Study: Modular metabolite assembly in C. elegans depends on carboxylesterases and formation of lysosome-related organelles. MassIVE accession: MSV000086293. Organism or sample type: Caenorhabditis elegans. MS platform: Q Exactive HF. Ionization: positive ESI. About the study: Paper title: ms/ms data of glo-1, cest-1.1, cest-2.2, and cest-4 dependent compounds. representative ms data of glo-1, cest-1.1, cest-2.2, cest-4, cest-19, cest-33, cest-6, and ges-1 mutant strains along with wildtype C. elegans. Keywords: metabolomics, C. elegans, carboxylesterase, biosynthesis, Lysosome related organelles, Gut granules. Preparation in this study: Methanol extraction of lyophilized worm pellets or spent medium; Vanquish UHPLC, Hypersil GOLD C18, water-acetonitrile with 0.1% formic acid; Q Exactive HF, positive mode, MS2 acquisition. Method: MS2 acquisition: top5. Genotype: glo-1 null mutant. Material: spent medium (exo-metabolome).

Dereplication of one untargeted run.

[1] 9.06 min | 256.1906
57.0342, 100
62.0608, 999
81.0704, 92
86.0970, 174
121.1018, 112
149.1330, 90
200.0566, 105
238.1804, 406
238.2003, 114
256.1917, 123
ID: Composition C14H26NO3+; not identified further.
Peak formulas, by exact mass: m/z 256.1917 C14H26NO3+ precursor; m/z 238.1804 C14H24NO2+ (loss of H2O); m/z 149.1330 C11H17+; m/z 121.1018 C9H13+; m/z 86.0970 C5H12N+; m/z 81.0704 C6H9+; m/z 62.0608 C2H8NO+; m/z 57.0342 C3H5O+

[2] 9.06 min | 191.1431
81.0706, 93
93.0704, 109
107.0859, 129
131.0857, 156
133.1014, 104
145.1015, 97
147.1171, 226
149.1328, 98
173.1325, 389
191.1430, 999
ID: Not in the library, but it fragments like b-Caryophyllene oxide (C=C1CCC2OC2(C)CCC2C1CC2(C)C) offset by -30.0470 = -C2H6. Ion C13H19O+, neutral C13H18O. The formula is firmer than the structure.
Peak formulas, by exact mass: m/z 191.1430 C13H19O+ precursor; m/z 173.1325 C13H17+ (loss of H2O); m/z 149.1328 C11H17+ (loss of C2H2O); m/z 147.1171 C11H15+ (loss of C2H4O); m/z 145.1015 C11H13+ (loss of C2H6O); m/z 133.1014 C10H13+ (loss of C3H6O); m/z 131.0857 C10H11+ (loss of C3H8O); m/z 107.0859 C8H11+ (loss of C5H8O); m/z 93.0704 C7H9+ (loss of C6H10O); m/z 81.0706 C6H9+

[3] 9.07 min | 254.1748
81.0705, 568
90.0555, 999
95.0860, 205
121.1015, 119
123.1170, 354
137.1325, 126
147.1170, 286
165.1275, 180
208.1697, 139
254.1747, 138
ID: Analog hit: FA 15:2 amide of alanine | [M+H]+ | delta -56.0626 | -C4H8. Formula C14H23NO3, [M+H]+. Reads as C4H8 fewer (shorter chain). The formula is firmer than the structure.
Peak formulas, by exact mass: m/z 254.1747 C14H24NO3+ precursor; m/z 208.1697 C13H22NO+ (loss of CH2O2); m/z 165.1275 C11H17O+ (loss of C3H7NO2); m/z 147.1170 C11H15+; m/z 137.1325 C10H17+; m/z 123.1170 C9H15+; m/z 121.1015 C9H13+; m/z 95.0860 C7H11+; m/z 90.0555 C3H8NO2+; m/z 81.0705 C6H9+

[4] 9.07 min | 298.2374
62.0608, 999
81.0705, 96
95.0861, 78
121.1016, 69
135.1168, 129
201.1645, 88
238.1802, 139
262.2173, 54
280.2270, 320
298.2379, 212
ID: Composition C17H32NO3+; not identified further.
Peak formulas, by exact mass: m/z 298.2379 C17H32NO3+ precursor; m/z 262.2173 C17H28NO+ (loss of 2 H2O); m/z 201.1645 C15H21+ (loss of C2H11NO3); m/z 135.1168 C10H15+; m/z 121.1016 C9H13+; m/z 95.0861 C7H11+; m/z 81.0705 C6H9+; m/z 62.0608 C2H8NO+

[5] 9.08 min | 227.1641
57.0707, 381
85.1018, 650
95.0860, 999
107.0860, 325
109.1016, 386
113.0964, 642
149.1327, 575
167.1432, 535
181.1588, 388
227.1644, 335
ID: Composition C13H23O3+; not identified further.
Peak formulas, by exact mass: m/z 227.1644 C13H23O3+ precursor; m/z 181.1588 C12H21O+ (loss of CH2O2); m/z 167.1432 C11H19O+ (loss of C2H4O2); m/z 149.1327 C11H17+ (loss of C2H6O3); m/z 113.0964 C7H13O+; m/z 109.1016 C8H13+; m/z 107.0860 C8H11+; m/z 95.0860 C7H11+; m/z 85.1018 C6H13+; m/z 57.0707 C4H9+

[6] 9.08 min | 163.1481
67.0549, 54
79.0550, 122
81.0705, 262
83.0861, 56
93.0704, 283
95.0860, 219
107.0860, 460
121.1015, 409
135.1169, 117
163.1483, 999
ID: Composition C12H19+; not identified further.
Peak formulas, by exact mass: m/z 163.1483 C12H19+ precursor; m/z 135.1169 C10H15+ (loss of C2H4); m/z 121.1015 C9H13+ (loss of C3H6); m/z 107.0860 C8H11+ (loss of C4H8); m/z 95.0860 C7H11+ (loss of C5H8); m/z 93.0704 C7H9+ (loss of C5H10); m/z 83.0861 C6H11+ (loss of C6H8); m/z 81.0705 C6H9+ (loss of C6H10); m/z 79.0550 C6H7+ (loss of C6H12); m/z 67.0549 C5H7+ (loss of C7H12)

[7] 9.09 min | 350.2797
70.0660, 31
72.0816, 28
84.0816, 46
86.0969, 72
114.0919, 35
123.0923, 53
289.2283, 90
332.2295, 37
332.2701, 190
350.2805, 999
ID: Composition C20H36N3O2+; not identified further.
Peak formulas, by exact mass: m/z 350.2805 C20H36N3O2+ precursor; m/z 332.2701 C20H34N3O+ (loss of H2O); m/z 289.2283 C18H29N2O+ (loss of C2H7NO); m/z 123.0923 C7H11N2+; m/z 114.0919 C6H12NO+; m/z 86.0969 C5H12N+; m/z 84.0816 C5H10N+; m/z 72.0816 C4H10N+; m/z 70.0660 C4H8N+

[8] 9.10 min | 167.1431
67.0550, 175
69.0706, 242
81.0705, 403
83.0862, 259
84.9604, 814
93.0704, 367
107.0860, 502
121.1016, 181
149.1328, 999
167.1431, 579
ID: Composition C11H19O+; not identified further. Co-elutes with 5, which gives this ion as a fragment: possibly formed in the source.
Peak formulas, by exact mass: m/z 167.1431 C11H19O+ precursor; m/z 149.1328 C11H17+ (loss of H2O); m/z 121.1016 C9H13+ (loss of C2H6O); m/z 107.0860 C8H11+ (loss of C3H8O); m/z 93.0704 C7H9+ (loss of C4H10O); m/z 83.0862 C6H11+ (loss of C5H8O); m/z 81.0705 C6H9+ (loss of C5H10O); m/z 69.0706 C5H9+ (loss of C6H10O); m/z 67.0550 C5H7+

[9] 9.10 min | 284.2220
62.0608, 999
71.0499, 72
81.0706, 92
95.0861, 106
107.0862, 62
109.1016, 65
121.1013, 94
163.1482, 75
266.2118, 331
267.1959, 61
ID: Composition C16H30NO3+; not identified further.
Peak formulas, by exact mass: m/z 267.1959 C16H27O3+ (loss of NH3); m/z 266.2118 C16H28NO2+ (loss of H2O); m/z 163.1482 C12H19+; m/z 121.1013 C9H13+; m/z 109.1016 C8H13+; m/z 107.0862 C8H11+; m/z 95.0861 C7H11+; m/z 81.0706 C6H9+; m/z 71.0499 C4H7O+; m/z 62.0608 C2H8NO+

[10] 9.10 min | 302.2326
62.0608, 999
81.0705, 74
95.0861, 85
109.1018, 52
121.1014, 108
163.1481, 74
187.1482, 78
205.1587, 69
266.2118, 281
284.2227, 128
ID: Likely formula C16H31NO4 ([M+H]+, ion C16H32NO4+).
Peak formulas, by exact mass: m/z 284.2227 C16H30NO3+ (loss of H2O); m/z 266.2118 C16H28NO2+ (loss of 2 H2O); m/z 205.1587 C14H21O+ (loss of C2H11NO3); m/z 187.1482 C14H19+; m/z 163.1481 C12H19+; m/z 121.1014 C9H13+; m/z 109.1018 C8H13+; m/z 95.0861 C7H11+; m/z 81.0705 C6H9+; m/z 62.0608 C2H8NO+

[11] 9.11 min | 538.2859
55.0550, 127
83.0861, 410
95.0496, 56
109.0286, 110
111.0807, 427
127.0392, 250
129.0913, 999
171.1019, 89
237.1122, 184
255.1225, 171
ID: Likely formula C24H40O12 ([M+NH4]+, ion C24H44NO12+).
Peak formulas, by exact mass: m/z 237.1122 C13H17O4+; m/z 171.1019 C9H15O3+; m/z 129.0913 C7H13O2+; m/z 127.0392 C6H7O3+; m/z 111.0807 C7H11O+; m/z 109.0286 C6H5O2+; m/z 95.0496 C6H7O+; m/z 83.0861 C6H11+; m/z 55.0550 C4H7+

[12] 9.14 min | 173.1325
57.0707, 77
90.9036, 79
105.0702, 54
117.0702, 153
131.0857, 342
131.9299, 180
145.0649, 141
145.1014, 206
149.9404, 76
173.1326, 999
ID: Composition C13H17+; not identified further.
Peak formulas, by exact mass: m/z 173.1326 C13H17+ precursor; m/z 145.1014 C11H13+ (loss of C2H4); m/z 131.0857 C10H11+ (loss of C3H6); m/z 117.0702 C9H9+ (loss of C4H8); m/z 105.0702 C8H9+ (loss of C5H8); m/z 57.0707 C4H9+

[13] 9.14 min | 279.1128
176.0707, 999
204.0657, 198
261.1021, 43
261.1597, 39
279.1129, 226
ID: Likely formula C17H14N2O2 ([M+H]+, ion C17H15N2O2+).
Peak formulas, by exact mass: m/z 279.1129 C17H15N2O2+ precursor; m/z 176.0707 C10H10NO2+

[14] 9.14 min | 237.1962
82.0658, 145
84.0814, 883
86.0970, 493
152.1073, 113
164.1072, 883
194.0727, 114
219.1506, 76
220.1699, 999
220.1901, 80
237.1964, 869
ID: Likely formula C14H24N2O ([M+H]+, ion C14H25N2O+).
Peak formulas, by exact mass: m/z 237.1964 C14H25N2O+ precursor; m/z 220.1699 C14H22NO+ (loss of NH3); m/z 164.1072 C10H14NO+ (loss of C4H11N); m/z 152.1073 C9H14NO+ (loss of C5H11N); m/z 86.0970 C5H12N+; m/z 84.0814 C5H10N+; m/z 82.0658 C5H8N+

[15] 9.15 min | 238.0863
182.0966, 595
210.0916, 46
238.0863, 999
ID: Composition C15H12NO2+; not identified further.
Peak formulas, by exact mass: m/z 238.0863 C15H12NO2+ precursor; m/z 210.0916 C14H12NO+ (loss of CO); m/z 182.0966 C13H12N+ (loss of C2O2)

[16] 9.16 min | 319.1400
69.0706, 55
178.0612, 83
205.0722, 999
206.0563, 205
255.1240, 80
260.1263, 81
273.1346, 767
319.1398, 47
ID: Likely formula C15H18N4O4 ([M+H]+, ion C15H19N4O4+).
Peak formulas, by exact mass: m/z 319.1398 C15H19N4O4+ precursor; m/z 206.0563 C9H8N3O3+; m/z 205.0722 C9H9N4O2+; m/z 178.0612 C8H8N3O2+; m/z 69.0706 C5H9+
Ranked candidates for C15H18N4O4 [M+H]+: CCC(C)C(NC(=O)c1ccc2nc(C)[nH]c(=O)c2n1)C(=O)O (in silico) (0.15); other (0.85)

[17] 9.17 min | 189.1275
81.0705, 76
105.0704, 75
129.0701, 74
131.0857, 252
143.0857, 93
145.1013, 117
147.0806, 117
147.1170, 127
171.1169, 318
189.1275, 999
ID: Composition C13H17O+; not identified further.
Peak formulas, by exact mass: m/z 189.1275 C13H17O+ precursor; m/z 171.1169 C13H15+ (loss of H2O); m/z 147.1170 C11H15+ (loss of C2H2O); m/z 147.0806 C10H11O+ (loss of C3H6); m/z 145.1013 C11H13+ (loss of C2H4O); m/z 143.0857 C11H11+ (loss of C2H6O); m/z 131.0857 C10H11+ (loss of C3H6O); m/z 129.0701 C10H9+ (loss of C3H8O); m/z 105.0704 C8H9+ (loss of C5H8O); m/z 81.0705 C6H9+

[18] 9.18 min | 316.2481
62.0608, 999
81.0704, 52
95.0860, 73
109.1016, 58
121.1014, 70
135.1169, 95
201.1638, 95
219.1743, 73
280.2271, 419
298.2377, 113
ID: Composition C17H34NO4+; not identified further. Likely class: Organonitrogen compounds.
Peak formulas, by exact mass: m/z 219.1743 C15H23O+ (loss of C2H11NO3); m/z 201.1638 C15H21+; m/z 135.1169 C10H15+; m/z 121.1014 C9H13+; m/z 109.1016 C8H13+; m/z 95.0860 C7H11+; m/z 81.0704 C6H9+; m/z 62.0608 C2H8NO+

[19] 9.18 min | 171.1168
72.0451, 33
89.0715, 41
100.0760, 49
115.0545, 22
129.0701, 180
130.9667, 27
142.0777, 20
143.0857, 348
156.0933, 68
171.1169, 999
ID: Composition C13H15+; not identified further.
Peak formulas, by exact mass: m/z 171.1169 C13H15+ precursor; m/z 156.0933 C12H12+•; m/z 143.0857 C11H11+ (loss of C2H4); m/z 129.0701 C10H9+ (loss of C3H6); m/z 115.0545 C9H7+ (loss of C4H8)

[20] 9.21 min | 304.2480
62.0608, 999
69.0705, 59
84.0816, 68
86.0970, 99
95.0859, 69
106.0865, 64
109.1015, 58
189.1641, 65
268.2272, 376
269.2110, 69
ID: Likely formula C16H33NO4 ([M+H]+, ion C16H34NO4+).
Peak formulas, by exact mass: m/z 189.1641 C14H21+; m/z 109.1015 C8H13+; m/z 106.0865 C4H12NO2+; m/z 95.0859 C7H11+; m/z 86.0970 C5H12N+; m/z 84.0816 C5H10N+; m/z 69.0705 C5H9+; m/z 62.0608 C2H8NO+

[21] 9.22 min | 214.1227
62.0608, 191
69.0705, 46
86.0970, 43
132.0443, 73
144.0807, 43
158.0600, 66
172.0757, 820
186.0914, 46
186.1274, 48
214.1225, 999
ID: Composition C14H16NO+; not identified further.
Peak formulas, by exact mass: m/z 214.1225 C14H16NO+ precursor; m/z 186.0914 C12H12NO+ (loss of C2H4); m/z 172.0757 C11H10NO+ (loss of C3H6); m/z 158.0600 C10H8NO+ (loss of C4H8); m/z 144.0807 C10H10N+ (loss of C4H6O); m/z 132.0443 C8H6NO+ (loss of C6H10); m/z 69.0705 C5H9+; m/z 62.0608 C2H8NO+

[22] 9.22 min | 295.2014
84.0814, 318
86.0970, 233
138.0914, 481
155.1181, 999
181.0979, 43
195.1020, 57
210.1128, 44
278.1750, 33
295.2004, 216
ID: Composition C16H27N2O3+; not identified further.
Peak formulas, by exact mass: m/z 295.2004 C16H27N2O3+ precursor; m/z 210.1128 C11H16NO3+ (loss of C5H11N); m/z 195.1020 C11H15O3+; m/z 181.0979 C9H13N2O2+; m/z 155.1181 C8H15N2O+; m/z 138.0914 C8H12NO+; m/z 86.0970 C5H12N+; m/z 84.0814 C5H10N+

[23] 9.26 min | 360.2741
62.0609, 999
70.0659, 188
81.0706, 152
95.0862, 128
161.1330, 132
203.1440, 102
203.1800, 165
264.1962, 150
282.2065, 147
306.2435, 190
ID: Likely formula C19H37NO5 ([M+H]+, ion C19H38NO5+).
Peak formulas, by exact mass: m/z 306.2435 C19H32NO2+ (loss of 3 H2O); m/z 264.1962 C16H26NO2+ (loss of C3H12O3); m/z 161.1330 C12H17+; m/z 95.0862 C7H11+; m/z 81.0706 C6H9+; m/z 70.0659 C4H8N+; m/z 62.0609 C2H8NO+

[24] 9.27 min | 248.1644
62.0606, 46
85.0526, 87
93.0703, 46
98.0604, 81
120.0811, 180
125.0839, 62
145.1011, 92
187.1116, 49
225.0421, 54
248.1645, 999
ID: Composition C15H22NO2+; not identified further.
Peak formulas, by exact mass: m/z 248.1645 C15H22NO2+ precursor; m/z 187.1116 C13H15O+ (loss of C2H7NO); m/z 145.1011 C11H13+; m/z 120.0811 C8H10N+; m/z 98.0604 C5H8NO+; m/z 93.0703 C7H9+; m/z 62.0606 C2H8NO+

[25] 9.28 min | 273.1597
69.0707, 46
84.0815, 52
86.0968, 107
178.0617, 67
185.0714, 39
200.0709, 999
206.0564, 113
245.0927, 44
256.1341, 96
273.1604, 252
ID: Likely formula C16H20N2O2 ([M+H]+, ion C16H21N2O2+).
Peak formulas, by exact mass: m/z 273.1604 C16H21N2O2+ precursor; m/z 256.1341 C16H18NO2+ (loss of NH3); m/z 200.0709 C12H10NO2+ (loss of C4H11N); m/z 86.0968 C5H12N+; m/z 84.0815 C5H10N+; m/z 69.0707 C5H9+
Ranked candidates for C16H20N2O2 [M+H]+: N-(5-aminopentyl)-1-hydroxynaphthalene-2-carboxamide, NCCCCCNC(=O)c1ccc2ccccc2c1O (0.25); NCCCCCNC(=O)c1cc2ccccc2cc1O (in silico) (0.04); other (0.71)

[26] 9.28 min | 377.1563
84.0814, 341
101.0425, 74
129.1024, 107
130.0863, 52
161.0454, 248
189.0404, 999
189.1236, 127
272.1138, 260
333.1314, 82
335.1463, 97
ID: Likely formula C16H28N2O4S2 ([M+H]+, ion C16H29N2O4S2+).
Peak formulas, by exact mass: m/z 335.1463 C14H27N2O3S2+ (loss of C2H2O); m/z 333.1314 C14H25N2O3S2+ (loss of C2H4O); m/z 189.1236 C8H17N2O3+; m/z 189.0404 C8H13OS2+; m/z 161.0454 C7H13S2+; m/z 130.0863 C6H12NO2+; m/z 129.1024 C6H13N2O+; m/z 101.0425 C5H9S+; m/z 84.0814 C5H10N+
Ranked candidates for C16H28N2O4S2 [M+H]+: CC(=O)NC(CCCCNC(=O)CCCCC1CCSS1)C(=O)O (in silico) (0.22); other (0.78)

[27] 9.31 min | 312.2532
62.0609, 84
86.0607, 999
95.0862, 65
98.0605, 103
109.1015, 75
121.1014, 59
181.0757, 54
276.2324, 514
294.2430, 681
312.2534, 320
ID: Composition C18H34NO3+; not identified further.
Peak formulas, by exact mass: m/z 312.2534 C18H34NO3+ precursor; m/z 276.2324 C18H30NO+ (loss of 2 H2O); m/z 121.1014 C9H13+; m/z 109.1015 C8H13+; m/z 98.0605 C5H8NO+; m/z 95.0862 C7H11+; m/z 86.0607 C4H8NO+; m/z 62.0609 C2H8NO+

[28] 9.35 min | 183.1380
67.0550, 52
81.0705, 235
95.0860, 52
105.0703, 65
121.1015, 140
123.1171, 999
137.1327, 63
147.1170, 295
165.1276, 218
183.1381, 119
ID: Likely formula C11H18O2 ([M+H]+, ion C11H19O2+).
Peak formulas, by exact mass: m/z 183.1381 C11H19O2+ precursor; m/z 165.1276 C11H17O+ (loss of H2O); m/z 147.1170 C11H15+ (loss of 2 H2O); m/z 137.1327 C10H17+ (loss of CH2O2); m/z 123.1171 C9H15+ (loss of C2H4O2); m/z 121.1015 C9H13+ (loss of C2H6O2); m/z 105.0703 C8H9+ (loss of C3H10O2); m/z 95.0860 C7H11+ (loss of C4H8O2); m/z 81.0705 C6H9+; m/z 67.0550 C5H7+
Ranked candidates for C11H18O2 [M+H]+: CC1(C)CCCC2(C)OC(=O)CC12 (0.09); 6-(3-hexenyl)tetrahydro-2H-pyran-2-one, CCC=CCCC1CCCC(=O)O1 (0.07); other (0.84)

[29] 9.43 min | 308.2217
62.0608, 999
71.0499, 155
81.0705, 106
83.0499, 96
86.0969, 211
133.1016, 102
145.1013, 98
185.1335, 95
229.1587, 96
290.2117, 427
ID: Composition C18H30NO3+; not identified further.
Peak formulas, by exact mass: m/z 290.2117 C18H28NO2+ (loss of H2O); m/z 229.1587 C16H21O+ (loss of C2H9NO2); m/z 145.1013 C11H13+; m/z 133.1016 C10H13+; m/z 86.0969 C5H12N+; m/z 83.0499 C5H7O+; m/z 81.0705 C6H9+; m/z 71.0499 C4H7O+; m/z 62.0608 C2H8NO+

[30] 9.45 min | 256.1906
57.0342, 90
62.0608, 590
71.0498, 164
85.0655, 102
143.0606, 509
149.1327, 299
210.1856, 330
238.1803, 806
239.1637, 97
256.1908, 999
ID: Composition C14H26NO3+; not identified further.
Peak formulas, by exact mass: m/z 256.1908 C14H26NO3+ precursor; m/z 238.1803 C14H24NO2+ (loss of H2O); m/z 210.1856 C13H24NO+ (loss of CH2O2); m/z 149.1327 C11H17+; m/z 85.0655 C5H9O+; m/z 71.0498 C4H7O+; m/z 62.0608 C2H8NO+; m/z 57.0342 C3H5O+

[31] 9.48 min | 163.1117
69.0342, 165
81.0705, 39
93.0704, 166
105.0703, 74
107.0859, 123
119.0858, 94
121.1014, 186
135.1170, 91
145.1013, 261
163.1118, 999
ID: Composition C11H15O+; not identified further.
Peak formulas, by exact mass: m/z 163.1118 C11H15O+ precursor; m/z 145.1013 C11H13+ (loss of H2O); m/z 135.1170 C10H15+ (loss of CO); m/z 121.1014 C9H13+ (loss of C2H2O); m/z 119.0858 C9H11+ (loss of C2H4O); m/z 107.0859 C8H11+ (loss of C3H4O); m/z 105.0703 C8H9+ (loss of C3H6O); m/z 93.0704 C7H9+ (loss of C4H6O); m/z 81.0705 C6H9+ (loss of C5H6O); m/z 69.0342 C4H5O+ (loss of C7H10)

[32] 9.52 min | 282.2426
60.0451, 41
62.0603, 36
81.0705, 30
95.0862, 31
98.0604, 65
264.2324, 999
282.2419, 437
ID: Composition C17H32NO2+; not identified further.
Peak formulas, by exact mass: m/z 282.2419 C17H32NO2+ precursor; m/z 264.2324 C17H30NO+ (loss of H2O); m/z 98.0604 C5H8NO+; m/z 60.0451 C2H6NO+

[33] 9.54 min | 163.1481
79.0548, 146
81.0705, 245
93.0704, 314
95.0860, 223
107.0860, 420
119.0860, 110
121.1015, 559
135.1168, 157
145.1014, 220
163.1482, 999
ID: Composition C12H19+; not identified further.
Peak formulas, by exact mass: m/z 163.1482 C12H19+ precursor; m/z 135.1168 C10H15+ (loss of C2H4); m/z 121.1015 C9H13+ (loss of C3H6); m/z 119.0860 C9H11+ (loss of C3H8); m/z 107.0860 C8H11+ (loss of C4H8); m/z 95.0860 C7H11+ (loss of C5H8); m/z 93.0704 C7H9+ (loss of C5H10); m/z 81.0705 C6H9+ (loss of C6H10); m/z 79.0548 C6H7+ (loss of C6H12)

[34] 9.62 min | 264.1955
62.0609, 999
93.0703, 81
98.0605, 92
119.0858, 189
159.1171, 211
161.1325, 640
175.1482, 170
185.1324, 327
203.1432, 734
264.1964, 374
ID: [M+H]+ of NAE 14:4, C16H25NO2 (rule-based lipid annotation).
Peak formulas, by exact mass: m/z 264.1964 C16H26NO2+ precursor; m/z 203.1432 C14H19O+ (loss of C2H7NO); m/z 185.1324 C14H17+ (loss of C2H9NO2); m/z 175.1482 C13H19+ (loss of C3H7NO2); m/z 161.1325 C12H17+; m/z 159.1171 C12H15+; m/z 119.0858 C9H11+; m/z 98.0605 C5H8NO+; m/z 93.0703 C7H9+; m/z 62.0609 C2H8NO+

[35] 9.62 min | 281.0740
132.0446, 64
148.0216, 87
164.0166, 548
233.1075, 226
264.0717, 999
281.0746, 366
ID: Likely formula C16H12N2OS ([M+H]+, ion C16H13N2OS+).
Peak formulas, by exact mass: m/z 281.0746 C16H13N2OS+ precursor; m/z 264.0717 C16H12N2S+•; m/z 233.1075 C16H13N2+ (loss of OS); m/z 164.0166 C8H6NOS+; m/z 148.0216 C8H6NS+; m/z 132.0446 C8H6NO+
Ranked candidates for C16H12N2OS [M+H]+: 3-(1H-indol-3-ylsulfinyl)-1H-indole, O=S(c1c[nH]c2ccccc12)c1c[nH]c2ccccc12 (0.24); 2-(1H-indol-2-ylsulfinyl)-1H-indole, O=S(c1cc2ccccc2[nH]1)c1cc2ccccc2[nH]1 (0.10); other (0.66)

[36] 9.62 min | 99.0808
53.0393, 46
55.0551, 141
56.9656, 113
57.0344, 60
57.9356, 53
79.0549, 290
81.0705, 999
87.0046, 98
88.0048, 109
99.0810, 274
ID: Composition C6H11O+; not identified further. Possibly formed in the source.
Peak formulas, by exact mass: m/z 99.0810 C6H11O+ precursor; m/z 81.0705 C6H9+ (loss of H2O); m/z 57.0344 C3H5O+ (loss of C3H6); m/z 55.0551 C4H7+ (loss of C2H4O); m/z 53.0393 C4H5+ (loss of C2H6O)

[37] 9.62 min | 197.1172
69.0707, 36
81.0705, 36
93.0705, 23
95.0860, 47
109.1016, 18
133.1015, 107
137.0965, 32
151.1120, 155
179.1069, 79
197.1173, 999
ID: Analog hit: Sebacic acid | O=C(O)CCCCCCCCC(=O)O | [M+H-H2O]+ | delta +12.0000 | +C. That gives C11H17O3+. The scaffold is a hypothesis.
Peak formulas, by exact mass: m/z 197.1173 C11H17O3+ precursor; m/z 179.1069 C11H15O2+ (loss of H2O); m/z 151.1120 C10H15O+ (loss of CH2O2); m/z 133.1015 C10H13+ (loss of CH2O2 + H2O); m/z 109.1016 C8H13+ (loss of C3H4O3); m/z 95.0860 C7H11+; m/z 93.0705 C7H9+; m/z 81.0705 C6H9+; m/z 69.0707 C5H9+

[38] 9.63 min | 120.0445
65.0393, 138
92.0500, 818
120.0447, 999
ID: Composition C7H6NO+; not identified further.
Peak formulas, by exact mass: m/z 120.0447 C7H6NO+ precursor; m/z 92.0500 C6H6N+ (loss of CO); m/z 65.0393 C5H5+ (loss of C2HNO)
